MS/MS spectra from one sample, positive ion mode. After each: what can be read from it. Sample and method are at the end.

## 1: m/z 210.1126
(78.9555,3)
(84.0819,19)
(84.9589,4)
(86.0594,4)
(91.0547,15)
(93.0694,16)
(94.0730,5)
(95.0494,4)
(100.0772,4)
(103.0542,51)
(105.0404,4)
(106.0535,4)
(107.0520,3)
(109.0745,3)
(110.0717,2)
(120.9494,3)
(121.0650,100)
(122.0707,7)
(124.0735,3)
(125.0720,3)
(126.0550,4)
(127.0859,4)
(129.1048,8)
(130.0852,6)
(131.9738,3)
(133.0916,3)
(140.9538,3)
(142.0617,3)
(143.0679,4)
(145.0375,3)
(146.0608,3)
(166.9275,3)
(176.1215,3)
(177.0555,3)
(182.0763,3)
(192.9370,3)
The ion is C11H16NO3+. Confidence 1.00. It comes off at 70 s.
Peaks:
130.0852 C6H12NO2+
121.0650 C8H9O+
103.0542 C8H7+
95.0494 C6H7O+
93.0694 C7H9+
91.0547 C7H7+

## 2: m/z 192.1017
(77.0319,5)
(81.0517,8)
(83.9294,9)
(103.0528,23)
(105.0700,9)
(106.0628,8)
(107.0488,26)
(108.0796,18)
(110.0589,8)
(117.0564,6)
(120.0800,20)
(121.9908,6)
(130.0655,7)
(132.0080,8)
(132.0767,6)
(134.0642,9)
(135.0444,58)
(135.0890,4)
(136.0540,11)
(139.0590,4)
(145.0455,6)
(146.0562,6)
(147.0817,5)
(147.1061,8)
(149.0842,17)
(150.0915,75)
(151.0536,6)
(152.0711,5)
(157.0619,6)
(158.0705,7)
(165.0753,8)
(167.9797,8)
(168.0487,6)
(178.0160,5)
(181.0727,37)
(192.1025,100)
The ion is C11H14NO2+. Confidence 1.00. It comes off at 160 s.
Peaks:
192.1025 C11H14NO2+ precursor
152.0711 C8H10NO2+
150.0915 C9H12NO+
149.0842 C9H11NO+•
135.0444 C8H7O2+
130.0655 C9H8N+
120.0800 C8H10N+
107.0488 C7H7O+
105.0700 C8H9+

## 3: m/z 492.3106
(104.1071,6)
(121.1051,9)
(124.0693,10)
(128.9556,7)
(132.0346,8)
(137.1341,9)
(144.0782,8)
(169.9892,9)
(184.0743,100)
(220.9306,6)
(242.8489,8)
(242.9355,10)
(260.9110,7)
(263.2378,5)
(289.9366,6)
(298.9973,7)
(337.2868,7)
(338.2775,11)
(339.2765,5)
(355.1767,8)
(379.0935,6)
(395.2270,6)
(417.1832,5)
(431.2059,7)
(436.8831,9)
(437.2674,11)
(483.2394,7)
LPC 16:2, C24H46NO7P, [M+H]+; lysophosphatidylcholine by its class-specific fragments. It comes off at 364 s.
Peaks:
437.2674 C21H42O7P+
337.2868 C18H42O3P+
263.2378 C18H31O+
104.1071 C5H14NO+

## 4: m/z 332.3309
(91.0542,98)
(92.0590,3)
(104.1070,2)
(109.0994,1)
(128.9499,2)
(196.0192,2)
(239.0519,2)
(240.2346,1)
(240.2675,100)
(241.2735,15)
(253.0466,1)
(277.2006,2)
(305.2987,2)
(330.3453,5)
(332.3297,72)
Benzyl-dimethyl-tetradecylammonium, CCCCCCCCCCCCCC[N+](C)(C)Cc1ccccc1 or a close isomer (C23H42N, [M]+). Likely class: Benzene and substituted derivatives. Confidence 0.96. It comes off at 371 s.
Peaks:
332.3297 C23H42N+ precursor
240.2675 C16H34N+
91.0542 C7H7+
Structure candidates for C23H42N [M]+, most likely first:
Benzyl-dimethyl-tetradecylammonium, CCCCCCCCCCCCCC[N+](C)(C)Cc1ccccc1 96%
none of these 4%

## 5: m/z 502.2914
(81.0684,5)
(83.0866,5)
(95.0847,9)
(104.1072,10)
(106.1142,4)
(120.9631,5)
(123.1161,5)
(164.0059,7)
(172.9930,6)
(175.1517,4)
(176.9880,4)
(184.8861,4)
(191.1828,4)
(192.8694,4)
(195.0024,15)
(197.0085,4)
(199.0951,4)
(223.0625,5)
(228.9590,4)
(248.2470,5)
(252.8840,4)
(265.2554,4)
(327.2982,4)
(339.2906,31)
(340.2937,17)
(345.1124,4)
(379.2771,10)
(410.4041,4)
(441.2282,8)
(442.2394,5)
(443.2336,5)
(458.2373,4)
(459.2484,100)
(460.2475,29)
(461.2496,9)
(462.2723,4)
[M+Na]+ of C23H46NO7P. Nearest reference: LPE 18:1; the fit is partial. Compound class: lysophosphatidylethanolamine. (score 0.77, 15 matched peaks). It comes off at 377 s.
Peaks:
459.2484 C21H41NaO7P+
339.2906 C21H39O3+
195.0024 C3H9NaO6P+
123.1161 C9H15+
95.0847 C7H11+

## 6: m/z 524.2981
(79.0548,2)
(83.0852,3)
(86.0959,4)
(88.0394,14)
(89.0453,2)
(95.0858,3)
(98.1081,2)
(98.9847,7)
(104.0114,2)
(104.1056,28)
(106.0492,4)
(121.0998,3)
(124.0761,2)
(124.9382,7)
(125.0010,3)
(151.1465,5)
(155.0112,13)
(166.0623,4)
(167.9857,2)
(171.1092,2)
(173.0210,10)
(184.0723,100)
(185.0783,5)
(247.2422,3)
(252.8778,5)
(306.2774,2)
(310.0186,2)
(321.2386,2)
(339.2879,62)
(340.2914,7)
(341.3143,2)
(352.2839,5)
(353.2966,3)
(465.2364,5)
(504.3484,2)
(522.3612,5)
[M+H]+ of LPS 18:1, C24H46NO9P. Confidence 0.95. It comes off at 394 s.
Peaks:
352.2839 C21H38NO3+
339.2879 C21H39O3+
184.0723 C5H15NO4P+
173.0210 C3H10O6P+
155.0112 C3H8O5P+
106.0492 C3H8NO3+
98.9847 H4O4P+
88.0394 C3H6NO2+
86.0959 C5H12N+

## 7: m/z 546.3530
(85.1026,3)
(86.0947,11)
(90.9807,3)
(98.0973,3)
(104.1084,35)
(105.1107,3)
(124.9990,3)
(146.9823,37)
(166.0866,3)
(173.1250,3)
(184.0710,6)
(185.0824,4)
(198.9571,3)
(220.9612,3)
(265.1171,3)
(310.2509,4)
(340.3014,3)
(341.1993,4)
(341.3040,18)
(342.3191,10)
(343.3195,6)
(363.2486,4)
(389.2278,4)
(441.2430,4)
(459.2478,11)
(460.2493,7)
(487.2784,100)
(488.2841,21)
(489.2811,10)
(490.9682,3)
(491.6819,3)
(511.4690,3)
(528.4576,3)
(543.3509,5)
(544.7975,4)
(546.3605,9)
The ion is C26H54NNaO7P+. Likely class: Glycerophospholipids. Confidence 1.00. It comes off at 397 s.
Peaks:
487.2784 C23H45NaO7P+
459.2478 C21H41NaO7P+
343.3195 C21H43O3+
341.3040 C21H41O3+
310.2509 C15H37NO3P+
146.9823 C2H5NaO4P+

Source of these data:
Organism: Cutibacterium acnes
Mass spectrometer: maXis
Medium: fecal culture medium with bile salts
Strain: Propionibacterium acnes HL053PA2
Material: bacterial culture
Method: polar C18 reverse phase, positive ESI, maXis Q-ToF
Time: 72 h anaerobic incubation
Extract: methanol
Title: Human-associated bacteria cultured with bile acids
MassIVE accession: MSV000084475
